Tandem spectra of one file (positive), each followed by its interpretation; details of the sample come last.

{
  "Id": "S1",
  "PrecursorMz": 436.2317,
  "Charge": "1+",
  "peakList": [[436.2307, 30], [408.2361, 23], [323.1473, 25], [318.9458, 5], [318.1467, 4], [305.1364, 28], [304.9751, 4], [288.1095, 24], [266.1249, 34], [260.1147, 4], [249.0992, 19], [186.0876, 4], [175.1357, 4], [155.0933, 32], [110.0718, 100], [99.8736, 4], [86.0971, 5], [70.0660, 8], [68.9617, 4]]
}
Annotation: Ion C19H30N7O5+, likely [M+H]+ of C19H29N7O5; structure open. Retention time: 4.2 min.
Peak assignments: 70.0660: C4H8N+ | 86.0971: C5H12N+ | 110.0718: C5H8N3+ | 155.0933: C6H11N4O+ | 186.0876: C7H12N3O3+ | 249.0992: C11H13N4O3+ | 260.1147: C12H14N5O2+ | 266.1249: C11H16N5O3+ | 288.1095: C13H14N5O3+ | 305.1364: C13H17N6O3+ | 323.1473: C13H19N6O4+ | 408.2361: C18H30N7O4+ (loss of CO) | 436.2307: C19H30N7O5+ (precursor)

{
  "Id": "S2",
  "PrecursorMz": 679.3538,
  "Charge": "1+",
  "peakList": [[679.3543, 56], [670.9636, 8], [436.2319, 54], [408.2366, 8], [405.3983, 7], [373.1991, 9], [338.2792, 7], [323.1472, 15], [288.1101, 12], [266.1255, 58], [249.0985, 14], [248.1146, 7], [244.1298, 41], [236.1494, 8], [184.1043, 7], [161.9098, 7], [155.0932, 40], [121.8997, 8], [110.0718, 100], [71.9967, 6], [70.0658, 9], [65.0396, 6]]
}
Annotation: Ion C29H47N10O9+, likely [M+H]+ of C29H46N10O9; structure open. Likely class: Polypeptides. Retention time: 4.3 min.
Candidates for C29H46N10O9 [M+H]+, with the chance of each: CC(C)CC(NC(=O)CNC(=O)C(CCC(N)=O)NC(=O)C(N)Cc1cnc[nH]1)C(=O)N1CCCC1C(=O)NC(CCC(N)=O)C(=O)O (30%) | CCC(C)C(NC(=O)CNC(=O)C(CCC(N)=O)NC(=O)C(N)Cc1cnc[nH]1)C(=O)N1CCCC1C(=O)NC(CCC(N)=O)C(=O)O (in silico) (5%) | none of these (65%)
Peak assignments: 65.0396: C5H5+ | 70.0658: C4H8N+ | 110.0718: C5H8N3+ | 155.0932: C6H11N4O+ | 236.1494: C10H22NO5+ | 244.1298: C10H18N3O4+ | 266.1255: C11H16N5O3+ | 288.1101: C13H14N5O3+ | 323.1472: C13H19N6O4+ | 338.2792: C15H32N9+ | 436.2319: C19H30N7O5+ | 679.3543: C29H47N10O9+ (precursor)

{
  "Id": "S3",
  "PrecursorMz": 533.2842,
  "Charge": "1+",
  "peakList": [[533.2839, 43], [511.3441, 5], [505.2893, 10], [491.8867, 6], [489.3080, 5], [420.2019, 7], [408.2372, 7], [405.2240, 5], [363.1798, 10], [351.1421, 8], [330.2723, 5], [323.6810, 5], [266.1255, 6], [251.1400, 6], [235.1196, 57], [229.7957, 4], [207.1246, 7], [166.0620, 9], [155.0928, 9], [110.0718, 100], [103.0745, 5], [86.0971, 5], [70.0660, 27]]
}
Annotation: Ion C24H37N8O6+, likely [M+H]+ of C24H36N8O6; structure open. Likely class: Carboxylic acids and derivatives. Retention time: 4.3 min.
Peak assignments: 70.0660: C4H8N+ | 86.0971: C5H12N+ | 110.0718: C5H8N3+ | 155.0928: C6H11N4O+ | 166.0620: C7H8N3O2+ | 207.1246: C10H15N4O+ | 235.1196: C11H15N4O2+ | 251.1400: C13H19N2O3+ | 266.1255: C11H16N5O3+ | 351.1421: C14H19N6O5+ | 408.2372: C18H30N7O4+ | 505.2893: C23H37N8O5+ (loss of CO) | 533.2839: C24H37N8O6+ (precursor)

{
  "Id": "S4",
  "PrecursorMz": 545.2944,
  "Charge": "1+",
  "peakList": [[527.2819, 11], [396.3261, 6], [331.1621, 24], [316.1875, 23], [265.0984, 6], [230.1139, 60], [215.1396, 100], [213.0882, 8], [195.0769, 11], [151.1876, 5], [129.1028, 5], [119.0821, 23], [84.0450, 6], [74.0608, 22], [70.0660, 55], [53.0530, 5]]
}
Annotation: Ion C23H41N6O9+, likely [M+H]+ of C23H40N6O9; structure open. Retention time: 4.3 min.
Peak assignments: 70.0660: C4H8N+ | 74.0608: C3H8NO+ | 84.0450: C4H6NO+ | 119.0821: C4H11N2O2+ | 129.1028: C6H13N2O+ | 195.0769: C9H11N2O3+ | 215.1396: C10H19N2O3+ | 230.1139: C9H16N3O4+ | 265.0984: C16H13N2O2+ | 316.1875: C14H26N3O5+ | 331.1621: C13H23N4O6+

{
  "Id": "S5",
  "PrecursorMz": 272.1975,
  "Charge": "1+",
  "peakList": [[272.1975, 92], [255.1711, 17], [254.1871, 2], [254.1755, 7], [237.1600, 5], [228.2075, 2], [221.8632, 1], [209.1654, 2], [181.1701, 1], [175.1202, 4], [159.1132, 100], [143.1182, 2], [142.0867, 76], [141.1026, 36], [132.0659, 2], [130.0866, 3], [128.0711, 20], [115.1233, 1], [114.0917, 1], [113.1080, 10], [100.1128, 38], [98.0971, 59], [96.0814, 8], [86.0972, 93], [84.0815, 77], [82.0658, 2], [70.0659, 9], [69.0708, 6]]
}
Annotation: Ion C13H26N3O3+, likely [M+H]+ of C13H25N3O3; structure open. Likely class: Carboxylic acids and derivatives. Retention time: 4.5 min.
Peak assignments: 69.0708: C5H9+ | 70.0659: C4H8N+ | 84.0815: C5H10N+ | 86.0972: C5H12N+ | 96.0814: C6H10N+ | 98.0971: C6H12N+ | 100.1128: C6H14N+ | 113.1080: C6H13N2+ | 128.0711: C6H10NO2+ | 141.1026: C7H13N2O+ | 142.0867: C7H12NO2+ | 159.1132: C7H15N2O2+ | 237.1600: C13H21N2O2+ (loss of H2O + NH3) | 255.1711: C13H23N2O3+ (loss of NH3) | 272.1975: C13H26N3O3+ (precursor)

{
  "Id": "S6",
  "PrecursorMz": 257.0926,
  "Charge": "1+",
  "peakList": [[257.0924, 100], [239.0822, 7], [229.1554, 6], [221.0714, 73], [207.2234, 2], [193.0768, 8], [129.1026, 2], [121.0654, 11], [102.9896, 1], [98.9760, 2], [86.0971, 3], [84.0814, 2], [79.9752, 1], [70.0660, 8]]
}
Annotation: Ion C14H13N2O3+, likely [M+H]+ of C14H12N2O3; structure open. Retention time: 4.8 min.
Peak assignments: 70.0660: C4H8N+ | 121.0654: C8H9O+ | 193.0768: C13H9N2+ (loss of CH2O2 + H2O) | 221.0714: C14H9N2O+ (loss of 2 H2O) | 239.0822: C14H11N2O2+ (loss of H2O) | 257.0924: C14H13N2O3+ (precursor)

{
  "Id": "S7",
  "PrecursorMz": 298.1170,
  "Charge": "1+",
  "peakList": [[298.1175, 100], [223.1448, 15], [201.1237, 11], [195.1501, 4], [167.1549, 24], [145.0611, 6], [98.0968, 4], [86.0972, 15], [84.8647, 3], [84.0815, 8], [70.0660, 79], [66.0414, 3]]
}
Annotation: Ion formula C14H17N3NaO3+; adduct and structure open. Likely class: Carboxylic acids and derivatives. Another ion of the same compound would help confirm this. Retention time: 4.9 min.
Peak assignments: 70.0660: C4H8N+ | 84.0815: C5H10N+ | 86.0972: C5H12N+ | 98.0968: C6H12N+ | 145.0611: C5H9N2O3+ | 298.1175: C14H17N3NaO3+ (precursor)

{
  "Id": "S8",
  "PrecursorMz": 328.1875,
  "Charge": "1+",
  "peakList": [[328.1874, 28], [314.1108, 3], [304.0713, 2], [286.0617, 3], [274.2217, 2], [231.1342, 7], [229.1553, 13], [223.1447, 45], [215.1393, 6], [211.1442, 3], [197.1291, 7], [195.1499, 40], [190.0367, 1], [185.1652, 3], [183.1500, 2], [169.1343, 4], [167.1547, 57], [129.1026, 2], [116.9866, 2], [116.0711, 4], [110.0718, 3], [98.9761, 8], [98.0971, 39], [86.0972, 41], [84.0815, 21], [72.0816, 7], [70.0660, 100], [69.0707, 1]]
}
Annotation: Ion C15H26N3O5+, likely [M+H]+ of C15H25N3O5; structure open. Retention time: 5.0 min.
Peak assignments: 70.0660: C4H8N+ | 72.0816: C4H10N+ | 84.0815: C5H10N+ | 86.0972: C5H12N+ | 98.0971: C6H12N+ | 167.1547: C10H19N2+ | 195.1499: C11H19N2O+ | 197.1291: C10H17N2O2+ | 215.1393: C10H19N2O3+ | 223.1447: C12H19N2O2+ | 229.1553: C11H21N2O3+ (loss of C4H5NO2) | 231.1342: C10H19N2O4+ (loss of C5H7NO) | 328.1874: C15H26N3O5+ (precursor)

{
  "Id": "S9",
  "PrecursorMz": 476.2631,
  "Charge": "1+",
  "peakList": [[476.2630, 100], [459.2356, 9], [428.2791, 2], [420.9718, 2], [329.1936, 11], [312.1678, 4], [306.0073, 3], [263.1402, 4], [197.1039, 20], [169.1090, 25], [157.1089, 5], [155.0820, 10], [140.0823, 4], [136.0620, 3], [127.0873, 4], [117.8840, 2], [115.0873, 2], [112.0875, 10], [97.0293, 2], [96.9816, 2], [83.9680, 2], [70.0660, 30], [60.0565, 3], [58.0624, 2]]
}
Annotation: Ion C22H34N7O5+, likely [M+H]+ of C22H33N7O5; structure open. Likely class: Polypeptides. Retention time: 5.0 min.
Candidates for C22H33N7O5 [M+H]+, with the chance of each: N=C(N)NCCCC(N)C(=O)NCC(=O)N1CCCC1C(=O)NC(Cc1ccccc1)C(=O)O (in silico) (16%) | none of these (84%)
Peak assignments: 70.0660: C4H8N+ | 97.0293: C5H5O2+ | 112.0875: C5H10N3+ | 115.0873: C5H11N2O+ | 127.0873: C6H11N2O+ | 136.0620: C5H6N5+ | 140.0823: C6H10N3O+ | 155.0820: C7H11N2O2+ | 157.1089: C6H13N4O+ | 169.1090: C7H13N4O+ | 197.1039: C8H13N4O2+ | 263.1402: C14H19N2O3+ | 312.1678: C13H22N5O4+ | 329.1936: C13H25N6O4+ | 459.2356: C22H31N6O5+ (loss of NH3) | 476.2630: C22H34N7O5+ (precursor)

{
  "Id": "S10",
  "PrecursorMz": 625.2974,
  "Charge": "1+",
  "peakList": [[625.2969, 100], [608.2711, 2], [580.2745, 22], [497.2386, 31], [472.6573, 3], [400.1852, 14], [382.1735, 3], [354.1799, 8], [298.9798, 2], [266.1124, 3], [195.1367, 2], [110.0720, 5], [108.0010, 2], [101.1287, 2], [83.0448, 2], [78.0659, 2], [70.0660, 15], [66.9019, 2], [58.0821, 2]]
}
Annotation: Ion C29H42N6NaO8+, likely [M+Na]+ of C29H42N6O8; structure open. Retention time: 5.5 min.
Peak assignments: 70.0660: C4H8N+ | 110.0720: C5H8N3+ | 266.1124: C10H17N3NaO4+ | 354.1799: C18H25N3NaO3+ | 382.1735: C16H24N5O6+ | 580.2745: C28H39N5NaO7+ (loss of CH3NO) | 608.2711: C29H39N5NaO8+ (loss of NH3) | 625.2969: C29H42N6NaO8+ (precursor)

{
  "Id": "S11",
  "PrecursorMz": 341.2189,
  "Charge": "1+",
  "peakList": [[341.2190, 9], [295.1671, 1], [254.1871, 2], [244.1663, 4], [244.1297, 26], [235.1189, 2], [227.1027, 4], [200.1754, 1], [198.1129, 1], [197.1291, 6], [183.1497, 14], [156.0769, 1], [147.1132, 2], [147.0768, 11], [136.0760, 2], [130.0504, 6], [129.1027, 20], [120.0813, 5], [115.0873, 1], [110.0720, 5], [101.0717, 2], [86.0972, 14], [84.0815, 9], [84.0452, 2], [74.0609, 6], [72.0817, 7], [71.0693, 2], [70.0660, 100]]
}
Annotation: Ion C16H29N4O4+, likely [M+H]+ of C16H28N4O4; structure open. Retention time: 5.7 min.
Peak assignments: 70.0660: C4H8N+ | 72.0817: C4H10N+ | 74.0609: C3H8NO+ | 84.0815: C5H10N+ | 86.0972: C5H12N+ | 110.0720: C5H8N3+ | 120.0813: C8H10N+ | 129.1027: C6H13N2O+ | 130.0504: C5H8NO3+ | 147.0768: C5H11N2O3+ | 183.1497: C10H19N2O+ | 197.1291: C10H17N2O2+ | 227.1027: C10H15N2O4+ | 244.1297: C10H18N3O4+ (loss of C6H11N) | 341.2190: C16H29N4O4+ (precursor)

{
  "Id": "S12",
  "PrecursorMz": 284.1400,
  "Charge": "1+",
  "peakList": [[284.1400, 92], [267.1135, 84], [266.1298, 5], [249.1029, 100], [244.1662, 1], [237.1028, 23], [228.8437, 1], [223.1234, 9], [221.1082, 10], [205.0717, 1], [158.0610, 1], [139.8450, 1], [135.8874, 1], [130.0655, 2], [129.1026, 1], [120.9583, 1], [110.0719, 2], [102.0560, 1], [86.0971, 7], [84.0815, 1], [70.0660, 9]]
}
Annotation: Ion C16H18N3O2+, likely [M+H]+ of C16H17N3O2; structure open. Retention time: 6.4 min.
Peak assignments: 70.0660: C4H8N+ | 86.0971: C5H12N+ | 221.1082: C15H13N2+ (loss of CH5NO2) | 223.1234: C15H15N2+ (loss of CH3NO2) | 237.1028: C15H13N2O+ (loss of CH5NO) | 249.1029: C16H13N2O+ (loss of H2O + NH3) | 266.1298: C16H16N3O+ (loss of H2O) | 267.1135: C16H15N2O2+ (loss of NH3) | 284.1400: C16H18N3O2+ (precursor)

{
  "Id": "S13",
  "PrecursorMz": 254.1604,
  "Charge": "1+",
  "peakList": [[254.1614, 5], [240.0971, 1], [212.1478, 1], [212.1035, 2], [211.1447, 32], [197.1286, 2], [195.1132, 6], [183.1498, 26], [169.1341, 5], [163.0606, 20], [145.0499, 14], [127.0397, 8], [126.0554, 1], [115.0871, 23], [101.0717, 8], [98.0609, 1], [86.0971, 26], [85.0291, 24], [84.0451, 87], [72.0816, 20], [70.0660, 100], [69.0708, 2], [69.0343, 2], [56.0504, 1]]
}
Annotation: Ion formula C10H24NO6+; adduct and structure open. Retention time: 6.4 min.
Peak assignments: 85.0291: C4H5O2+ | 127.0397: C6H7O3+ | 254.1614: C10H24NO6+ (precursor)

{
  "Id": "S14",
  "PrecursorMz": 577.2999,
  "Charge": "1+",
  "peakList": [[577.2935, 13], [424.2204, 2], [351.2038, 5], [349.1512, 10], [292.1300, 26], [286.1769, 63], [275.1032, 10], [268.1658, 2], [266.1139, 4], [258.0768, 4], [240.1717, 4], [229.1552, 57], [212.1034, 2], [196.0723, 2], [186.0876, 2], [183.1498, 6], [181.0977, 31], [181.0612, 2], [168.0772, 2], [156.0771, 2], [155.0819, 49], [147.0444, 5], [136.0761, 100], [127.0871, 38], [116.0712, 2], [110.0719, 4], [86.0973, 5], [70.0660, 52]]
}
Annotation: Ion C27H41N6O8+, likely [M+H]+ of C27H40N6O8; structure open. Likely class: Polypeptides. Retention time: 6.5 min.
Peak assignments: 70.0660: C4H8N+ | 86.0973: C5H12N+ | 110.0719: C5H8N3+ | 127.0871: C6H11N2O+ | 136.0761: C8H10NO+ | 147.0444: C9H7O2+ | 155.0819: C7H11N2O2+ | 181.0977: C9H13N2O2+ | 183.1498: C10H19N2O+ | 229.1552: C11H21N2O3+ | 240.1717: C12H22N3O2+ | 258.0768: C14H12NO4+ | 275.1032: C14H15N2O4+ | 286.1769: C13H24N3O4+ | 292.1300: C14H18N3O4+ | 349.1512: C16H21N4O5+ | 351.2038: C17H27N4O4+ | 577.2935: C27H41N6O8+ (precursor)

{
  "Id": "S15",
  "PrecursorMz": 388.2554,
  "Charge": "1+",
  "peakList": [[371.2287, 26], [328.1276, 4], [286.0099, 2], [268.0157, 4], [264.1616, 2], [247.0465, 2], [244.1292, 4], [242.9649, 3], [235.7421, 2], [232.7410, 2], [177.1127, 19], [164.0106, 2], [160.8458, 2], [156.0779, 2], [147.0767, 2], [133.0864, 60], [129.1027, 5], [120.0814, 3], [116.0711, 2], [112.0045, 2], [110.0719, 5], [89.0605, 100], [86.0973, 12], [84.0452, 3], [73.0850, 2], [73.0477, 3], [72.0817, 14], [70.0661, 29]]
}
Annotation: Ion formula C16H38NO9+; adduct and structure open. Likely class: Organooxygen compounds. Retention time: 6.8 min.
Peak assignments: 89.0605: C4H9O2+ | 133.0864: C6H13O3+ | 177.1127: C8H17O4+ | 371.2287: C16H35O9+ (loss of NH3)

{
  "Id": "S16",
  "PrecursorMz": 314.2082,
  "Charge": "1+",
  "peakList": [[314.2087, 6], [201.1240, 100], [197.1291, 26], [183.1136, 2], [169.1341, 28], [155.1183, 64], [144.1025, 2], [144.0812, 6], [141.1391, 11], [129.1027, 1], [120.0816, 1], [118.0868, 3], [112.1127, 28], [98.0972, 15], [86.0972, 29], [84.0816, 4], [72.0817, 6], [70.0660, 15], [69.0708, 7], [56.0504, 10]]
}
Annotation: Ion formula C15H28N3O4+; adduct and structure open. Likely class: Carboxylic acids and derivatives. Retention time: 6.9 min.
Peak assignments: 56.0504: C3H6N+ | 69.0708: C5H9+ | 70.0660: C4H8N+ | 72.0817: C4H10N+ | 86.0972: C5H12N+ | 98.0972: C6H12N+ | 112.1127: C7H14N+ | 141.1391: C8H17N2+ | 144.0812: C10H10N+ | 155.1183: C8H15N2O+ | 169.1341: C9H17N2O+ | 197.1291: C10H17N2O2+ | 201.1240: C9H17N2O3+ | 314.2087: C15H28N3O4+ (precursor)

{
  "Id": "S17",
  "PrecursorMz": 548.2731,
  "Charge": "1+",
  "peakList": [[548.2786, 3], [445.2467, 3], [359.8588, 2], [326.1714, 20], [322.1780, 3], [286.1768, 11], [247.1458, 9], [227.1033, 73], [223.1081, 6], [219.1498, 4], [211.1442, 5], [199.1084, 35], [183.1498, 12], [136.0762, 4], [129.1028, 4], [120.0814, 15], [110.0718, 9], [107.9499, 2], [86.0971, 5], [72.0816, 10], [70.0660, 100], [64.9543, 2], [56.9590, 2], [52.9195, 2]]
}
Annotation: Ion C26H38N5O8+, likely [M+H]+ of C26H37N5O8; structure open. Likely class: Polypeptides. Retention time: 6.9 min.
Candidates for C26H37N5O8 [M+H]+, with the chance of each: CC(C)C(NC(=O)C(CCC(=O)O)NC(=O)C1CCCN1)C(=O)NC(Cc1ccccc1)C(=O)NCC(=O)O (in silico) (15%) | none of these (85%)
Peak assignments: 70.0660: C4H8N+ | 72.0816: C4H10N+ | 86.0971: C5H12N+ | 110.0718: C5H8N3+ | 120.0814: C8H10N+ | 129.1028: C6H13N2O+ | 136.0762: C8H10NO+ | 183.1498: C10H19N2O+ | 199.1084: C9H15N2O3+ | 211.1442: C11H19N2O2+ | 219.1498: C13H19N2O+ | 223.1081: C11H15N2O3+ | 227.1033: C10H15N2O4+ | 247.1458: C14H19N2O2+ | 286.1768: C13H24N3O4+ | 326.1714: C15H24N3O5+ | 548.2786: C26H38N5O8+ (precursor)

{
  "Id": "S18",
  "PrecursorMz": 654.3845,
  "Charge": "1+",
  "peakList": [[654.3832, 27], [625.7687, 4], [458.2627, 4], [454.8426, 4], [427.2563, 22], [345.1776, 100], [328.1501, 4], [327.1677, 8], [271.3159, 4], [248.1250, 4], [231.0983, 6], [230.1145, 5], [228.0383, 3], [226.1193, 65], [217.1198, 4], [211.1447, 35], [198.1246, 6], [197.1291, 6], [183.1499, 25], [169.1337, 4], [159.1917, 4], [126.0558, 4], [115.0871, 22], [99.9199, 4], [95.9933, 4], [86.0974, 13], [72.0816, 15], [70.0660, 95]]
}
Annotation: Ion C30H52N7O9+, likely [M+H]+ of C30H51N7O9; structure open. Retention time: 6.9 min.
Peak assignments: 70.0660: C4H8N+ | 72.0816: C4H10N+ | 86.0974: C5H12N+ | 115.0871: C5H11N2O+ | 126.0558: C6H8NO2+ | 183.1499: C10H19N2O+ | 197.1291: C10H17N2O2+ | 198.1246: C9H16N3O2+ | 211.1447: C11H19N2O2+ | 226.1193: C10H16N3O3+ | 230.1145: C9H16N3O4+ | 231.0983: C9H15N2O5+ | 327.1677: C14H23N4O5+ | 345.1776: C14H25N4O6+ | 427.2563: C20H35N4O6+ | 458.2627: C20H36N5O7+ | 654.3832: C30H52N7O9+ (precursor)

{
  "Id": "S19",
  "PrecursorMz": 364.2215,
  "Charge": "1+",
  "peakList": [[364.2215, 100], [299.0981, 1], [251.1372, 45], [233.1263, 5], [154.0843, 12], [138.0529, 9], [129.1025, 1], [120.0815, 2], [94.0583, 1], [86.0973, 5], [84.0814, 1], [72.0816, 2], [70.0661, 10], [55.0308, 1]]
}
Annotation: Ion C17H31N3NaO4+, likely [M+Na]+ of C17H31N3O4; structure open. Likely class: Carboxylic acids and derivatives. Retention time: 7.0 min.
Candidates for C17H31N3O4 [M+Na]+, with the chance of each: diprotin A, CCC(C)C(N)C(=O)N1CCCC1C(=O)NC(C(=O)O)C(C)CC (13%) | none of these (87%)
Peak assignments: 70.0661: C4H8N+ | 72.0816: C4H10N+ | 86.0973: C5H12N+ | 138.0529: C5H9NNaO2+ | 154.0843: C6H13NNaO2+ | 233.1263: C11H18N2NaO2+ | 251.1372: C11H20N2NaO3+ | 364.2215: C17H31N3NaO4+ (precursor)

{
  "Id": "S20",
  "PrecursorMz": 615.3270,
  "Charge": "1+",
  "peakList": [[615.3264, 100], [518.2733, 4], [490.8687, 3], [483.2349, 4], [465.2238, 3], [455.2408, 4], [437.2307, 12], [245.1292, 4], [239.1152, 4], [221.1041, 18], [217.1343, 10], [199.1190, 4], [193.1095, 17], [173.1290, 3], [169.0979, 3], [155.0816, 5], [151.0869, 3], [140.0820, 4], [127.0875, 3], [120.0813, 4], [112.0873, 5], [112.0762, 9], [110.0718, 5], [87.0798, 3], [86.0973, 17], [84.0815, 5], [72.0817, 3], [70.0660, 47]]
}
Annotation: Ion C29H43N8O7+, likely [M+H]+ of C29H42N8O7; structure open. Likely class: Polypeptides. Retention time: 7.1 min.
Peak assignments: 70.0660: C4H8N+ | 72.0817: C4H10N+ | 84.0815: C5H10N+ | 86.0973: C5H12N+ | 110.0718: C5H8N3+ | 112.0762: C6H10NO+ | 112.0873: C5H10N3+ | 120.0813: C8H10N+ | 127.0875: C6H11N2O+ | 140.0820: C6H10N3O+ | 151.0869: C8H11N2O+ | 155.0816: C7H11N2O2+ | 169.0979: C8H13N2O2+ | 173.1290: C8H17N2O2+ | 193.1095: C9H13N4O+ | 199.1190: C8H15N4O2+ | 217.1343: C13H17N2O+ | 221.1041: C10H13N4O2+ | 239.1152: C10H15N4O3+ | 245.1292: C14H17N2O2+ | 455.2408: C23H31N6O4+ | 518.2733: C24H36N7O6+ (loss of C5H7NO) | 615.3264: C29H43N8O7+ (precursor)

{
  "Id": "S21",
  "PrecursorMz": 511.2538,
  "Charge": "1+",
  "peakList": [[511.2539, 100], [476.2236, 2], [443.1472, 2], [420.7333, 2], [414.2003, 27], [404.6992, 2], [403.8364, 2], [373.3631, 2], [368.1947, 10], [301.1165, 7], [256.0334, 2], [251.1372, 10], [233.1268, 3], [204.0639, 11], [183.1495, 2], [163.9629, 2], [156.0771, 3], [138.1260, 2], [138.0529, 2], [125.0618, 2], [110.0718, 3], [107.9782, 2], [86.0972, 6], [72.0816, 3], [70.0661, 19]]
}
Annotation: Ion C25H36N4NaO6+, likely [M+Na]+ of C25H36N4O6; structure open. Likely class: Polypeptides. Retention time: 7.2 min.
Candidates for C25H36N4O6 [M+Na]+, with the chance of each: CC(C)CC(N)C(=O)N1CCCC1C(=O)NC(Cc1ccc(O)cc1)C(=O)N1CCCC1C(=O)O (11%) | CCC(C)C(N)C(=O)N1CCCC1C(=O)NC(Cc1ccc(O)cc1)C(=O)N1CCCC1C(=O)O (in silico) (8%) | none of these (81%)
Peak assignments: 70.0661: C4H8N+ | 72.0816: C4H10N+ | 86.0972: C5H12N+ | 110.0718: C5H8N3+ | 138.0529: C5H9NNaO2+ | 138.1260: C7H17NNa+ | 156.0771: C6H10N3O2+ | 183.1495: C10H19N2O+ | 204.0639: C9H11NNaO3+ | 233.1268: C11H18N2NaO2+ | 251.1372: C11H20N2NaO3+ | 256.0334: C10H7N3NaO4+ | 301.1165: C14H18N2NaO4+ | 368.1947: C18H28N2O6+• | 414.2003: C20H29N3NaO5+ (loss of C5H7NO) | 511.2539: C25H36N4NaO6+ (precursor)

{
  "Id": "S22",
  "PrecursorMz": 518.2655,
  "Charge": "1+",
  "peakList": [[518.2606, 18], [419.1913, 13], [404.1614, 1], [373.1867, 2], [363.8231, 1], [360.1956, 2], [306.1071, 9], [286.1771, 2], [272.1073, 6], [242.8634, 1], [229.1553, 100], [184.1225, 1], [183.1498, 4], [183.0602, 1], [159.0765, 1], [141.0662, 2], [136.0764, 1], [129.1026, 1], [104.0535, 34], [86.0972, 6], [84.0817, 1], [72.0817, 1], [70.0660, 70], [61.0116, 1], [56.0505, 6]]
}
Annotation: Ion C22H40N5O7S+, likely [M+H]+ of C22H39N5O7S; structure open. Retention time: 7.3 min.
Peak assignments: 56.0505: C3H6N+ | 70.0660: C4H8N+ | 86.0972: C5H12N+ | 104.0535: C4H10NS+ | 183.1498: C10H19N2O+ | 229.1553: C11H21N2O3+ | 518.2606: C22H40N5O7S+ (precursor)

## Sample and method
Sample origin: Pseudomonas fluorescens
MS platform: Q Exactive
Preparation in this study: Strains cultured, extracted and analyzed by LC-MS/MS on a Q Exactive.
Sample metadata: strain: XD-MeHg-B2
Project: Tiny Earth JGI strains Batch 1
Tags: Tiny Earth, JGI, Antibiotic Discovery
